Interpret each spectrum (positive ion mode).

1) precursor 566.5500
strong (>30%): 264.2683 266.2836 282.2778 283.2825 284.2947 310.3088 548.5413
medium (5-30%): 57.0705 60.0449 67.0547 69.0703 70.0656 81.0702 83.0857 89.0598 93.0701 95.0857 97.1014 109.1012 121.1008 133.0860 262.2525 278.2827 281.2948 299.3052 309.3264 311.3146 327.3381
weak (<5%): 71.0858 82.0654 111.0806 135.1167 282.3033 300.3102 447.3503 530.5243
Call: Fragments are those of a ceramide. Mass fits Cer 36:1;O2, C36H71NO3, as [M+H]+. Retention 6.7 min.
Annotated peaks: 548.5413 C36H70NO2+ (loss of H2O); 310.3088 C20H40NO+; 284.2947 C18H38NO+; 282.2778 C18H36NO+; 278.2827 C19H36N+; 266.2836 C18H36N+; 264.2683 C18H34N+; 262.2525 C18H32N+; 135.1167 C10H15+; 109.1012 C8H13+; 97.1014 C7H13+; 95.0857 C7H11+; 93.0701 C7H9+; 83.0857 C6H11+; 82.0654 C5H8N+; 81.0702 C6H9+; 70.0656 C4H8N+; 69.0703 C5H9+; 67.0547 C5H7+; 60.0449 C2H6NO+; 57.0705 C4H9+

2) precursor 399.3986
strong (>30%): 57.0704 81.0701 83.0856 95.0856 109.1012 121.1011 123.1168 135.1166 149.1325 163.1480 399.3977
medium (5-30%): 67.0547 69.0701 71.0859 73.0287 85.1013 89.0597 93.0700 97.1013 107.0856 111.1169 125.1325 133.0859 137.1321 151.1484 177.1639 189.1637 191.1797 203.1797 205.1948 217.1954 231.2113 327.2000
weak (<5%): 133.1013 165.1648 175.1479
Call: Ion formula C29H51+; adduct and structure open. Retention 6.8 min.
Annotated peaks: 399.3977 C29H51+ (precursor); 231.2113 C17H27+; 217.1954 C16H25+; 205.1948 C15H25+; 203.1797 C15H23+; 191.1797 C14H23+; 189.1637 C14H21+; 177.1639 C13H21+; 175.1479 C13H19+; 163.1480 C12H19+; 151.1484 C11H19+; 149.1325 C11H17+; 137.1321 C10H17+; 135.1166 C10H15+; 125.1325 C9H17+; 123.1168 C9H15+; 111.1169 C8H15+; 109.1012 C8H13+; 107.0856 C8H11+; 97.1013 C7H13+; 95.0856 C7H11+; 93.0700 C7H9+; 85.1013 C6H13+; 83.0856 C6H11+; 81.0701 C6H9+; 71.0859 C5H11+; 69.0701 C5H9+; 67.0547 C5H7+; 57.0704 C4H9+

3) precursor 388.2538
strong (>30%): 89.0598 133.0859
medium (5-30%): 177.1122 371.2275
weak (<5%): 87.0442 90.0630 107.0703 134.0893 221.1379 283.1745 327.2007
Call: [M+NH4]+ of C16H34O9: Octaethylene glycol, OCCOCCOCCOCCOCCOCCOCCOCCO, or an isomer much like it. Retention 6.7 min.
Chance of each structure for C16H34O9 [M+NH4]+: Octaethylene glycol, OCCOCCOCCOCCOCCOCCOCCOCCO: 45%; not listed: 55%
Annotated peaks: 371.2275 C16H35O9+ (loss of NH3); 177.1122 C8H17O4+; 133.0859 C6H13O3+; 89.0598 C4H9O2+; 87.0442 C4H7O2+

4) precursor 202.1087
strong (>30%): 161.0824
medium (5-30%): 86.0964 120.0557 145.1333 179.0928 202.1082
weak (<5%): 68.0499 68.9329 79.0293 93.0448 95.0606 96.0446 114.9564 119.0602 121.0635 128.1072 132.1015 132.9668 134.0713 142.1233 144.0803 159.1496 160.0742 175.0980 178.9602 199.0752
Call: Ion formula C10H12N5+; adduct and structure open. Retention 6.8 min.
Annotated peaks: 202.1082 C10H12N5+ (precursor); 161.0824 C8H9N4+ (loss of C2H3N); 120.0557 C6H6N3+ (loss of C4H6N2); 93.0448 C5H5N2+; 79.0293 C4H3N2+

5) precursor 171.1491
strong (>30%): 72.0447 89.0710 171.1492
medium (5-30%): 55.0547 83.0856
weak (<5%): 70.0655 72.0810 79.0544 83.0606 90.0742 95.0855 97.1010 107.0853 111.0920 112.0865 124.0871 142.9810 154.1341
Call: Likely formula C9H18N2O ([M+H]+, ion C9H19N2O+). Retention 6.7 min.
Chance of each structure for C9H18N2O [M+H]+: 3-Cyclohexyl-1,1-dimethylurea, CN(C)C(=O)NC1CCCCC1: 28%; not listed: 72%
Annotated peaks: 171.1492 C9H19N2O+ (precursor); 97.1010 C7H13+ (loss of C2H6N2O); 89.0710 C3H9N2O+ (loss of C6H10); 83.0856 C6H11+ (loss of C3H8N2O); 72.0447 C3H6NO+ (loss of C6H13N); 55.0547 C4H7+

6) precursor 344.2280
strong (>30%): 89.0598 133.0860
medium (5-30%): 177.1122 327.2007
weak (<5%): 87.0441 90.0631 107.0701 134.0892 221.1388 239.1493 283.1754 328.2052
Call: Best structure, with high confidence: heptaethylene glycol, OCCOCCOCCOCCOCCOCCOCCO (C14H30O8, [M+NH4]+). Class: Organooxygen compounds. Retention 6.7 min.
Chance of each structure for C14H30O8 [M+NH4]+: heptaethylene glycol, OCCOCCOCCOCCOCCOCCOCCO: 96%; not listed: 4%
Annotated peaks: 327.2007 C14H31O8+ (loss of NH3); 177.1122 C8H17O4+; 133.0860 C6H13O3+; 89.0598 C4H9O2+

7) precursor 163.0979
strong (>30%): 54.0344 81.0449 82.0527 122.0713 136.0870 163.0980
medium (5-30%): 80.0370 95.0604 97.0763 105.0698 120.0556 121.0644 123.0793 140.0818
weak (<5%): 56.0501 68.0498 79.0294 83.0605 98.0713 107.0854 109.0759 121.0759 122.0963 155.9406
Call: Ion formula C8H11N4+; adduct and structure open. Retention 6.8 min.
Annotated peaks: 163.0980 C8H11N4+ (precursor); 136.0870 C7H10N3+ (loss of HCN); 123.0793 C6H9N3+•; 122.0713 C6H8N3+ (loss of C2H3N); 121.0759 C7H9N2+ (loss of CH2N2); 121.0644 C6H7N3+•; 120.0556 C6H6N3+ (loss of C2H5N); 97.0763 C5H9N2+ (loss of C3H2N2); 95.0604 C5H7N2+ (loss of C3H4N2); 81.0449 C4H5N2+ (loss of C4H6N2); 54.0344 C3H4N+

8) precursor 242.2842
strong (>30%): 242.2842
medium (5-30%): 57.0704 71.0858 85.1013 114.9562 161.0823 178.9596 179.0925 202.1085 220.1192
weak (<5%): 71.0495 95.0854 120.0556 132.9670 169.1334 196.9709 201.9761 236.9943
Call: Ion formula C16H36N+; adduct and structure open. Retention 6.6 min.
Annotated peaks: 242.2842 C16H36N+ (precursor); 85.1013 C6H13+; 71.0858 C5H11+; 57.0704 C4H9+

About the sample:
Source: Homo sapiens
MS platform: Q Exactive
Preparation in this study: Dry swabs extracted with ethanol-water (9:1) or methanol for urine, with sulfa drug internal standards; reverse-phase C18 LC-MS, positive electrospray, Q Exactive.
Extract: ethanol-water (9:1)
Material: feces
Clinical group: healthy
Method: C18 positive ESI, Q Exactive
Study: Amerindians UrbanizationGradient
Repository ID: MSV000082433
